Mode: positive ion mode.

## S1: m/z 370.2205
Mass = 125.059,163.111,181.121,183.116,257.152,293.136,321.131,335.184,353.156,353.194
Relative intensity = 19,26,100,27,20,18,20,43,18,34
assignment = C7H9O2+,C11H15O+,C11H17O2+ (C8H15NO4 lost),C14H15+ (C5H17NO6 lost),C17H21O2+ (C2H11NO4 lost),C16H21O5+ (C3H11NO lost),-,C19H27O5+ (H2O + NH3 lost),-,C19H29O6+ (NH3 lost)
-> C19H32NO6+; most likely C19H28O6 as [M+NH4]+. No structure assigned. Estimated probability 0.97. RT = 7.5 min

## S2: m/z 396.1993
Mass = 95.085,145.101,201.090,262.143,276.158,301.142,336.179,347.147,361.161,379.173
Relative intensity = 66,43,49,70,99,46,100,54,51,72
assignment = C7H11+,C11H13+,C13H13O2+ (C7H17NO5 lost),C15H20NO3+ (C5H10O4 lost),C16H22NO3+ (C4H8O4 lost),C18H21O4+ (C2H9NO3 lost),C18H26NO5+ (C2H4O2 lost),C19H23O6+ (CH7NO lost),-,C20H27O7+ (NH3 lost)
-> Composition C20H30NO7+; not identified further. Estimated probability 0.99. RT = 7.4 min

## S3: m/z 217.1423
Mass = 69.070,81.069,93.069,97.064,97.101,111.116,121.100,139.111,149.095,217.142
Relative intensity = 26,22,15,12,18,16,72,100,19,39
assignment = C5H9+ (C6H12O4 lost),C6H9+ (C5H12O4 lost),C7H9+ (C4H12O4 lost),C6H9O+ (C5H12O3 lost),C7H13+ (C4H8O4 lost),C8H15+ (C3H6O4 lost),C9H13+ (C2H8O4 lost),C9H15O+ (C2H6O3 lost),C10H13O+ (CH8O3 lost),C11H21O4+ precursor
-> [M+H]+, C11H20O4, COC(=O)CCCCCCCCC(=O)O, 10-Methoxy-10-oxodecanoic acid [level 2]. Compound class: Organic acids and derivatives > Hydroxy acids and derivatives. RT = 7.4 min

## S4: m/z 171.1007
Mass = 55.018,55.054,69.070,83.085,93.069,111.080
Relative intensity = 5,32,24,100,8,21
assignment = C3H3O+ (C6H12O2 lost),C4H7+ (C5H8O3 lost),C5H9+ (C4H6O3 lost),C6H11+ (C3H4O3 lost),C7H9+ (C2H6O3 lost),C7H11O+ (C2H4O2 lost)
-> Composition C9H15O3+; not identified further. Estimated probability 1.00. RT = 7.5 min

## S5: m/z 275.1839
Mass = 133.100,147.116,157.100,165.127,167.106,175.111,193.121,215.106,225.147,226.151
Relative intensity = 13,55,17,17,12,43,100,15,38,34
assignment = C10H13+ (C4H14O5 lost),C11H15+ (C3H12O5 lost),C12H13+ (C2H14O5 lost),C11H17O+ (C3H10O4 lost),-,C12H15O+ (C2H12O4 lost),C12H17O2+ (C2H10O3 lost),-,C13H21O3+ (CH6O2 lost),-
-> C14H27O5+; most likely C14H26O5 as [M+H]+. No structure assigned. Estimated probability 0.98. RT = 7.5 min

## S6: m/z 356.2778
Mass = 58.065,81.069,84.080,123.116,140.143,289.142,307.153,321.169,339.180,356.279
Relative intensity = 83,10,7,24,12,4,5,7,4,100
assignment = C3H8N+,C6H9+,C5H10N+,C9H15+,C9H18N+,-,-,-,-,C20H38NO4+ precursor
-> C20H38NO4+; most likely C20H37NO4 as [M+H]+. No structure assigned. Likely class: Fatty Acyls. Estimated probability 0.93. RT = 7.4 min.
Possible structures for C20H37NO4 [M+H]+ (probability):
COC(=O)CCCCCCCCC(=O)OC1CC(C)(C)NC(C)(C)C1 (in silico) (0.11)
CCC(C)(CC(C)(C)C(=O)OC)C(=O)OC1CC(C)(C)NC(C)(C)C1 (0.03)
none of these (0.86)

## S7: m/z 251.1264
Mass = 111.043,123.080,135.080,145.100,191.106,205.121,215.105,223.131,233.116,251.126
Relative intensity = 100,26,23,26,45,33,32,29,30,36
assignment = C6H7O2+ (C8H12O2 lost),C8H11O+ (C6H8O3 lost),C9H11O+ (C5H8O3 lost),C11H13+ (C3H6O4 lost),C12H15O2+ (C2H4O2 lost),C13H17O2+ (CH2O2 lost),C14H15O2+ (2 H2O lost),C13H19O3+ (CO lost),C14H17O3+ (H2O lost),C14H19O4+ precursor
-> Composition C14H19O4+; not identified further. Estimated probability 1.00. RT = 7.5 min

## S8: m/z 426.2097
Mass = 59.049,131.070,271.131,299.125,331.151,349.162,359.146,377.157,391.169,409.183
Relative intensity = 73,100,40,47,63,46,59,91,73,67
assignment = C3H7O+,C6H11O3+,-,C18H19O4+ (C3H13NO4 lost),C19H23O5+ (C2H9NO3 lost),C19H25O6+ (C2H7NO2 lost),C20H23O6+ (CH9NO2 lost),C20H25O7+ (CH7NO lost),-,C21H29O8+ (NH3 lost)
-> C21H32NO8+; most likely C21H28O8 as [M+NH4]+. No structure assigned. Estimated probability 0.98. RT = 7.4 min

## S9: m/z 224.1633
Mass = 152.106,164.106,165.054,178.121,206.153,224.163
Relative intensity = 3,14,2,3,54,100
assignment = C9H14NO+ (C4H8O lost),C10H14NO+ (C3H8O lost),-,C11H16NO+ (C2H6O lost),C13H20NO+ (H2O lost),C13H22NO2+ precursor
-> C13H22NO2+; most likely C13H21NO2 as [M+H]+. No structure assigned. Estimated probability 0.94. RT = 7.6 min

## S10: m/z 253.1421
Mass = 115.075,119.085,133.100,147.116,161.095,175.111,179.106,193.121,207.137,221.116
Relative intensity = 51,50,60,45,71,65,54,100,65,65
assignment = C6H11O2+ (C8H10O2 lost),C9H11+ (C5H10O4 lost),C10H13+ (C4H8O4 lost),C11H15+ (C3H6O4 lost),C11H13O+ (C3H8O3 lost),C12H15O+ (C2H6O3 lost),C11H15O2+ (C3H6O2 lost),C12H17O2+ (C2H4O2 lost),C13H19O2+ (CH2O2 lost),C13H17O3+ (CH4O lost)
-> Composition C14H21O4+; not identified further. Estimated probability 1.00. RT = 7.6 min

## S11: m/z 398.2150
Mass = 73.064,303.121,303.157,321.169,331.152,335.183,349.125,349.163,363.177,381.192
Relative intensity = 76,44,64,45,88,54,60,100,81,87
assignment = C4H9O+,C17H19O5+ (C3H13NO2 lost),C18H23O4+ (C2H9NO3 lost),C18H25O5+ (C2H7NO2 lost),C19H23O5+ (CH9NO2 lost),C19H27O5+ (CH5NO2 lost),-,C19H25O6+ (CH7NO lost),C20H27O6+ (H2O + NH3 lost),-
-> C20H32NO7+; most likely C20H28O7 as [M+NH4]+. No structure assigned. Estimated probability 0.97. RT = 7.4 min

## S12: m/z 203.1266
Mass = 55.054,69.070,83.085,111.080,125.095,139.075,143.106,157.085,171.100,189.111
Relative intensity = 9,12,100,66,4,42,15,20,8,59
assignment = C4H7+ (C6H12O4 lost),C5H9+ (C5H10O4 lost),C6H11+ (C4H8O4 lost),C7H11O+ (C3H8O3 lost),C8H13O+ (C2H6O3 lost),C8H11O2+ (C2H8O2 lost),C8H15O2+ (C2H4O2 lost),C8H13O3+ (C2H6O lost),C9H15O3+ (CH4O lost),C9H17O4+ (CH2 lost)
-> C10H19O4+; most likely C10H18O4 as [M+H]+. No structure assigned. Likely class: Fatty Acyls. Estimated probability 0.99. RT = 7.5 min.
Possible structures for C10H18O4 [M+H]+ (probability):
8-ethoxy-8-oxooctanoic acid, CCOC(=O)CCCCCCC(=O)O (0.18)
Dimethyl suberate, COC(=O)CCCCCCC(=O)OC (0.13)
Sebacic acid, O=C(O)CCCCCCCCC(=O)O (0.09)
COC(=O)CCCCCCCC(=O)O (0.08)
none of these (0.52)

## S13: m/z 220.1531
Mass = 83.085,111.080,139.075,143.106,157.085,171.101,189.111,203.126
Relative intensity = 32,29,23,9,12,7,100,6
assignment = C6H11+ (C4H11NO4 lost),C7H11O+ (C3H11NO3 lost),C8H11O2+ (C2H11NO2 lost),C8H15O2+ (C2H7NO2 lost),C8H13O3+ (C2H9NO lost),C9H15O3+ (CH7NO lost),C9H17O4+ (CH5N lost),C10H19O4+ (NH3 lost)
-> C10H22NO4+; most likely C10H18O4 as [M+NH4]+. No structure assigned. Likely class: Fatty Acyls. Estimated probability 0.99. RT = 7.5 min.
Possible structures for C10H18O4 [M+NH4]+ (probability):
Dimethyl suberate, COC(=O)CCCCCCC(=O)OC (0.25)
COC(=O)CCCCCCCC(=O)O (0.04)
Sebacic acid, O=C(O)CCCCCCCCC(=O)O (0.03)
none of these (0.68)

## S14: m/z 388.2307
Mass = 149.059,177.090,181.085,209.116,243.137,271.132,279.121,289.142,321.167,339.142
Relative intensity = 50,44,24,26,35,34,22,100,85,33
assignment = C9H9O2+,C11H13O2+,C10H13O3+,C12H17O3+ (C7H17NO4 lost),C16H19O2+ (C3H15NO5 lost),C17H19O3+ (C2H15NO4 lost),-,C17H21O4+ (C2H13NO3 lost),C18H25O5+ (CH9NO2 lost),-
-> C19H34NO7+; most likely C19H30O7 as [M+NH4]+. No structure assigned. Estimated probability 0.99. RT = 7.5 min

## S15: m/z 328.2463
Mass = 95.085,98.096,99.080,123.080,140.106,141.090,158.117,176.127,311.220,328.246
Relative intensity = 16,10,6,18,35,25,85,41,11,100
assignment = -,-,-,C8H11O+,C8H14NO+ (C10H20O3 lost),-,C8H16NO2+ (C10H18O2 lost),C8H18NO3+ (C10H16O lost),-,C18H34NO4+ precursor
-> C18H33NO4, [M+H]+: CC(C)CC1NC(=O)CCCCCCCC(C)OC(=O)CC1O or an isomer (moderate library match). RT = 7.6 min

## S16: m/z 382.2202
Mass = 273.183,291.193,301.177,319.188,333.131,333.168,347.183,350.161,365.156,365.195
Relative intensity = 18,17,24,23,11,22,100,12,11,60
assignment = C18H25O2+ (C2H7NO4 lost),C18H27O3+ (C2H5NO3 lost),C19H25O3+ (CH7NO3 lost),C19H27O4+ (CH5NO2 lost),-,C19H25O5+ (CH7NO lost),C20H27O5+ (H2O + NH3 lost),-,-,C20H29O6+ (NH3 lost)
-> C20H32NO6+; most likely C20H28O6 as [M+NH4]+. No structure assigned. Estimated probability 0.98. RT = 7.4 min

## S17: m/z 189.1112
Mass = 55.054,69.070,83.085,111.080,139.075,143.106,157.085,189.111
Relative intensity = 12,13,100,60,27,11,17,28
assignment = C4H7+ (C5H10O4 lost),C5H9+ (C4H8O4 lost),C6H11+ (C3H6O4 lost),C7H11O+ (C2H6O3 lost),C8H11O2+ (CH6O2 lost),C8H15O2+ (CH2O2 lost),C8H13O3+ (CH4O lost),C9H17O4+ precursor
-> Composition C9H17O4+; not identified further. Possibly formed in the source. Estimated probability 1.00. RT = 7.5 min

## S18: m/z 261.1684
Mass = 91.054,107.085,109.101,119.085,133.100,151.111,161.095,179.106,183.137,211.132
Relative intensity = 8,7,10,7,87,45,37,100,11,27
assignment = C7H7+ (C6H18O5 lost),C8H11+ (C5H14O5 lost),C8H13+ (C5H12O5 lost),C9H11+ (C4H14O5 lost),C10H13+ (C3H12O5 lost),C10H15O+ (C3H10O4 lost),C11H13O+ (C2H12O4 lost),C11H15O2+ (C2H10O3 lost),C11H19O2+ (C2H6O3 lost),C12H19O3+ (CH6O2 lost)
-> C13H25O5+; most likely C13H24O5 as [M+H]+. No structure assigned. Estimated probability 1.00. RT = 7.4 min

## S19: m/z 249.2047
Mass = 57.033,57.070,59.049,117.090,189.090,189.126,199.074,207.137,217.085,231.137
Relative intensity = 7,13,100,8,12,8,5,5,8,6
assignment = C3H5O+ (C10H24O3 lost),C4H9+ (C9H20O4 lost),C3H7O+ (C10H22O3 lost),C6H13O2+ (C7H16O2 lost),-,-,-,-,-,-
-> C13H29O4+; most likely C13H28O4 as [M+H]+. No structure assigned. Likely class: Organooxygen compounds. Estimated probability 0.97. RT = 7.6 min

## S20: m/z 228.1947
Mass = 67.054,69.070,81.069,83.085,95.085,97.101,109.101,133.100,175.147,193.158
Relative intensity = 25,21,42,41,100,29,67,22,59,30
assignment = C5H7+ (C8H19NO2 lost),C5H9+ (C8H17NO2 lost),C6H9+ (C7H17NO2 lost),C6H11+ (C7H15NO2 lost),C7H11+ (C6H15NO2 lost),C7H13+ (C6H13NO2 lost),C8H13+ (C5H13NO2 lost),C10H13+ (C3H13NO2 lost),C13H19+ (2 H2O + NH3 lost),C13H21O+ (H2O + NH3 lost)
-> Composition C13H26NO2+; not identified further. Likely class: Fatty Acyls. Estimated probability 1.00. RT = 7.6 min

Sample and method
Source given for the study: environmental samples
Study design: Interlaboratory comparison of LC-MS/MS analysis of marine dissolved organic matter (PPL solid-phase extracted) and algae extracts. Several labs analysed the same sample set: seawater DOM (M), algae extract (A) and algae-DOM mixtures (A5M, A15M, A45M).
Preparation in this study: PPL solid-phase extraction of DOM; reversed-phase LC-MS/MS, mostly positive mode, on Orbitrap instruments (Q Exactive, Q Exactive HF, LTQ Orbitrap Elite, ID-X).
This injection: method: laboratory 30; extract: PPL solid-phase extraction; material: marine dissolved organic matter, PPL extract
Study: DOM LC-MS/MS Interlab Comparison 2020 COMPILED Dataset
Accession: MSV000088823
